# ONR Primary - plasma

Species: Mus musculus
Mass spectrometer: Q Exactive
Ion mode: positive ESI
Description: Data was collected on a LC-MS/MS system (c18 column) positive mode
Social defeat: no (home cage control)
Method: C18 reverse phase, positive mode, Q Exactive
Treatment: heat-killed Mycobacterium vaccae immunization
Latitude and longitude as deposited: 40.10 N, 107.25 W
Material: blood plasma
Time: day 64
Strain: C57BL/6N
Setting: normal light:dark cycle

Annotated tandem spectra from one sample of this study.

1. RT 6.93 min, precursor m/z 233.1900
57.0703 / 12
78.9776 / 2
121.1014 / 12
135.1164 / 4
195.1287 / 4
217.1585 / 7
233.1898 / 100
The ion is C16H25O+. (p = 0.97).
Annotated peaks: 57.0703 = C4H9+; 121.1014 = C9H13+; 135.1164 = C10H15+ loss of C6H10O; 217.1585 = C15H21O+ loss of CH4; 233.1898 = C16H25O+ precursor

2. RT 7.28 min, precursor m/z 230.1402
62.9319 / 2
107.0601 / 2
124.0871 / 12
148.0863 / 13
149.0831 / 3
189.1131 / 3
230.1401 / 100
The ion is C12H16N5+. Likely class: Diazines. (p = 1.00).
Annotated peaks: 107.0601 = C6H7N2+; 124.0871 = C6H10N3+; 148.0863 = C8H10N3+ loss of C4H6N2; 149.0831 = C7H9N4+ loss of C5H7N; 189.1131 = C10H13N4+ loss of C2H3N; 230.1401 = C12H16N5+ precursor

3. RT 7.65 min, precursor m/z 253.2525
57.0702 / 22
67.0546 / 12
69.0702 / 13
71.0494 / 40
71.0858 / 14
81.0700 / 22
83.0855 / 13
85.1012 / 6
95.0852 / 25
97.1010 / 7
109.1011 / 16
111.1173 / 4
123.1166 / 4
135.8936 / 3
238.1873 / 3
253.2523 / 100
The ion is C17H33O+. (p = 1.00).
Annotated peaks: 57.0702 = C4H9+; 67.0546 = C5H7+; 69.0702 = C5H9+; 71.0494 = C4H7O+; 71.0858 = C5H11+; 81.0700 = C6H9+; 83.0855 = C6H11+; 85.1012 = C6H13+; 95.0852 = C7H11+; 97.1010 = C7H13+; 109.1011 = C8H13+; 111.1173 = C8H15+; 123.1166 = C9H15+; 253.2523 = C17H33O+ precursor

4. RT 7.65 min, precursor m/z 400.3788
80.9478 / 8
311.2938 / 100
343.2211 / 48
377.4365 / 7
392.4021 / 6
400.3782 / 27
The ion is C24H50NO3+. (p = 1.00).
Annotated peaks: 311.2938 = C20H39O2+ loss of C4H11NO; 400.3782 = C24H50NO3+ precursor

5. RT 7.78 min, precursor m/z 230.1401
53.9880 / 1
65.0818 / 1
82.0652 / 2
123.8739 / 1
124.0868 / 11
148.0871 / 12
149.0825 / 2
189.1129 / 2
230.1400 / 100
The ion is C12H16N5+. Likely class: Diazines. (p = 1.00).
Annotated peaks: 82.0652 = C5H8N+; 124.0868 = C6H10N3+; 148.0871 = C8H10N3+ loss of C4H6N2; 149.0825 = C7H9N4+ loss of C5H7N; 189.1129 = C10H13N4+ loss of C2H3N; 230.1400 = C12H16N5+ precursor

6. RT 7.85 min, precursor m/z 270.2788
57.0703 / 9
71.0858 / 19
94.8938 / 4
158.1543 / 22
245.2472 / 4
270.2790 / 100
C17H36NO+; most likely C17H35NO as [M+H]+. No structure assigned. (p = 0.97).
Possible structures for C17H35NO [M+H]+ (probability): N,N-bis(2-ethylhexyl)formamide, CCCCC(CC)CN(C=O)CC(CC)CCCC 0.28; N,N-dioctylformamide, CCCCCCCCN(C=O)CCCCCCCC 0.06; N-octylnonanamide, CCCCCCCCNC(=O)CCCCCCCC 0.04; something else 0.62
Annotated peaks: 57.0703 = C4H9+; 71.0858 = C5H11+; 158.1543 = C9H20NO+; 270.2790 = C17H36NO+ precursor

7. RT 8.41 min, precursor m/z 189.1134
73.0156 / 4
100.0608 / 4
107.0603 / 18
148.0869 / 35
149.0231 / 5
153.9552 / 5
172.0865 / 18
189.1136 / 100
The ion is C10H13N4+. (p = 0.99).
Annotated peaks: 107.0603 = C6H7N2+ loss of C4H6N2; 148.0869 = C8H10N3+ loss of C2H3N; 172.0865 = C10H10N3+ loss of NH3; 189.1136 = C10H13N4+ precursor

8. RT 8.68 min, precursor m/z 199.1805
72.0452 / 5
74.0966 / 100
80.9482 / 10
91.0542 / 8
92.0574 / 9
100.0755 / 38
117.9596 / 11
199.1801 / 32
C11H23N2O+; most likely C11H22N2O as [M+H]+. No structure assigned. Likely class: Organic carbonic acids and derivatives. (p = 0.98).
Possible structures for C11H22N2O [M+H]+ (probability): 3-cyclohexyl-1,1-diethylurea, CCN(CC)C(=O)NC1CCCCC1 0.27; something else 0.73
Annotated peaks: 72.0452 = C3H6NO+; 74.0966 = C4H12N+; 91.0542 = C7H7+; 100.0755 = C5H10NO+ loss of C6H13N; 199.1801 = C11H23N2O+ precursor

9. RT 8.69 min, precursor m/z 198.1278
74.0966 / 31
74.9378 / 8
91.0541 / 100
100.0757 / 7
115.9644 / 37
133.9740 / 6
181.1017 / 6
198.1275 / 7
The ion is C14H16N+. Likely class: Benzene and substituted derivatives. (p = 0.97).
Annotated peaks: 91.0541 = C7H7+; 181.1017 = C14H13+ loss of NH3; 198.1275 = C14H16N+ precursor

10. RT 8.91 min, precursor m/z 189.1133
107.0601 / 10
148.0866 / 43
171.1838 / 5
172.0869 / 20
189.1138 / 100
The ion is C10H13N4+. (p = 0.99).
Annotated peaks: 107.0601 = C6H7N2+ loss of C4H6N2; 148.0866 = C8H10N3+ loss of C2H3N; 172.0869 = C10H10N3+ loss of NH3; 189.1138 = C10H13N4+ precursor

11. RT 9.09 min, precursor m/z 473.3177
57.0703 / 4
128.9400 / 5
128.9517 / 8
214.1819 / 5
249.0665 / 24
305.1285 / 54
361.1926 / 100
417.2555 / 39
C29H46O3P+; most likely C29H45O3P as [M+H]+. No structure assigned. Likely class: Benzene and substituted derivatives. (p = 0.91).
Possible structures for C29H45O3P [M+H]+ (probability): CC(C)(C)c1ccc(OP(C)(=O)Oc2ccc(C(C)(C)C)cc2C(C)(C)C)c(C(C)(C)C)c1 0.25; bis(2,4-ditert-butylphenyl) methyl phosphite, COP(Oc1ccc(C(C)(C)C)cc1C(C)(C)C)Oc1ccc(C(C)(C)C)cc1C(C)(C)C 0.14; Cc1cc(C(C)(C)C)c(OP(O)Oc2ccc(C(C)(C)C)cc2C(C)(C)C)c(C(C)(C)C)c1 0.11; something else 0.50
Annotated peaks: 57.0703 = C4H9+; 361.1926 = C21H30O3P+; 417.2555 = C25H38O3P+ loss of C4H8

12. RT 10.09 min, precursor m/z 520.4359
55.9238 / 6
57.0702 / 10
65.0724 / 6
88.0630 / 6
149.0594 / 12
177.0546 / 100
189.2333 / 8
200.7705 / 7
C32H58NO4+; most likely C32H54O4 as [M+NH4]+. No structure assigned. (p = 0.96).
Annotated peaks: 57.0702 = C4H9+; 149.0594 = C9H9O2+; 177.0546 = C10H9O3+

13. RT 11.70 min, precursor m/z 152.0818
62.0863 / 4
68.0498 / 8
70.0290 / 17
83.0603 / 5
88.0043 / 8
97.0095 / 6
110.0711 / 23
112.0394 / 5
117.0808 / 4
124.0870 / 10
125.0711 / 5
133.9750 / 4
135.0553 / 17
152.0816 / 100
The ion is C7H10N3O+. (p = 1.00).
Annotated peaks: 68.0498 = C4H6N+ loss of C3H4N2O; 70.0290 = C3H4NO+ loss of C4H6N2; 83.0603 = C4H7N2+ loss of C3H3NO; 110.0711 = C5H8N3+ loss of C2H2O; 124.0870 = C6H10N3+ loss of CO; 125.0711 = C6H9N2O+ loss of HCN; 135.0553 = C7H7N2O+ loss of NH3; 152.0816 = C7H10N3O+ precursor

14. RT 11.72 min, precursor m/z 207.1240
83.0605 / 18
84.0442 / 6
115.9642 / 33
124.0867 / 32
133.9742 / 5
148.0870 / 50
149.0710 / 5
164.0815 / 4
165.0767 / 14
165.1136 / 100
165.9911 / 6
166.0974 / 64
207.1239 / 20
The ion is C10H15N4O+. (p = 0.95).
Annotated peaks: 83.0605 = C4H7N2+; 84.0442 = C4H6NO+; 124.0867 = C6H10N3+ loss of C4H5NO; 148.0870 = C8H10N3+ loss of C2H5NO; 149.0710 = C8H9N2O+ loss of C2H6N2; 164.0815 = C8H10N3O+ loss of C2H5N; 165.0767 = C7H9N4O+ loss of C3H6; 165.1136 = C8H13N4+ loss of C2H2O; 166.0974 = C8H12N3O+ loss of C2H3N; 207.1239 = C10H15N4O+ precursor

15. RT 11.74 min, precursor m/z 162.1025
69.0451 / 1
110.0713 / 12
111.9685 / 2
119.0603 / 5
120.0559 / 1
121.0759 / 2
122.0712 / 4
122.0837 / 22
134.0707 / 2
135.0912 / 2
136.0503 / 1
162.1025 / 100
The ion is C9H12N3+. (p = 1.00).
Annotated peaks: 69.0451 = C3H5N2+ loss of C6H7N; 110.0713 = C5H8N3+ loss of C4H4; 119.0603 = C7H7N2+ loss of C2H5N; 120.0559 = C6H6N3+ loss of C3H6; 121.0759 = C7H9N2+ loss of C2H3N; 122.0712 = C6H8N3+ loss of C3H4; 122.0837 = C7H10N2+•; 134.0707 = C7H8N3+ loss of C2H4; 135.0912 = C8H11N2+ loss of HCN; 162.1025 = C9H12N3+ precursor

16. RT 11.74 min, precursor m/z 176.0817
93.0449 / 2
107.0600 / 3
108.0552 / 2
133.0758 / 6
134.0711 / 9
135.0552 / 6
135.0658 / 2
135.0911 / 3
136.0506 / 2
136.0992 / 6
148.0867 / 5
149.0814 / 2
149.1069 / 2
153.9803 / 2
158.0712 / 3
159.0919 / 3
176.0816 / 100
The ion is C9H10N3O+. (p = 0.99).
Annotated peaks: 93.0449 = C5H5N2+ loss of C4H5NO; 107.0600 = C6H7N2+ loss of C3H3NO; 108.0552 = C5H6N3+ loss of C4H4O; 133.0758 = C8H9N2+ loss of HNCO; 134.0711 = C7H8N3+ loss of C2H2O; 135.0552 = C7H7N2O+ loss of C2H3N; 136.0506 = C6H6N3O+ loss of C3H4; 148.0867 = C8H10N3+ loss of CO; 158.0712 = C9H8N3+ loss of H2O; 176.0816 = C9H10N3O+ precursor

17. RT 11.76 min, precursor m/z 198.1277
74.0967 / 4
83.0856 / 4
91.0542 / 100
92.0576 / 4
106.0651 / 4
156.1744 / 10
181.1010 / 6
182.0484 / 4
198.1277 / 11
The ion is C14H16N+. Likely class: Benzene and substituted derivatives. (p = 1.00).
Annotated peaks: 83.0856 = C6H11+; 91.0542 = C7H7+; 106.0651 = C7H8N+ loss of C7H8; 181.1010 = C14H13+ loss of NH3; 198.1277 = C14H16N+ precursor

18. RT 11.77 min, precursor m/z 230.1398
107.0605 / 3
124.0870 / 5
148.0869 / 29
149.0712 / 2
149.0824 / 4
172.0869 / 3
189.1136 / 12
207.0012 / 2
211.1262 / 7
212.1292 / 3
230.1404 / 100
The ion is C12H16N5+. Likely class: Diazines. (p = 1.00).
Annotated peaks: 107.0605 = C6H7N2+; 124.0870 = C6H10N3+; 148.0869 = C8H10N3+ loss of C4H6N2; 149.0824 = C7H9N4+ loss of C5H7N; 172.0869 = C10H10N3+ loss of C2H6N2; 189.1136 = C10H13N4+ loss of C2H3N; 230.1404 = C12H16N5+ precursor
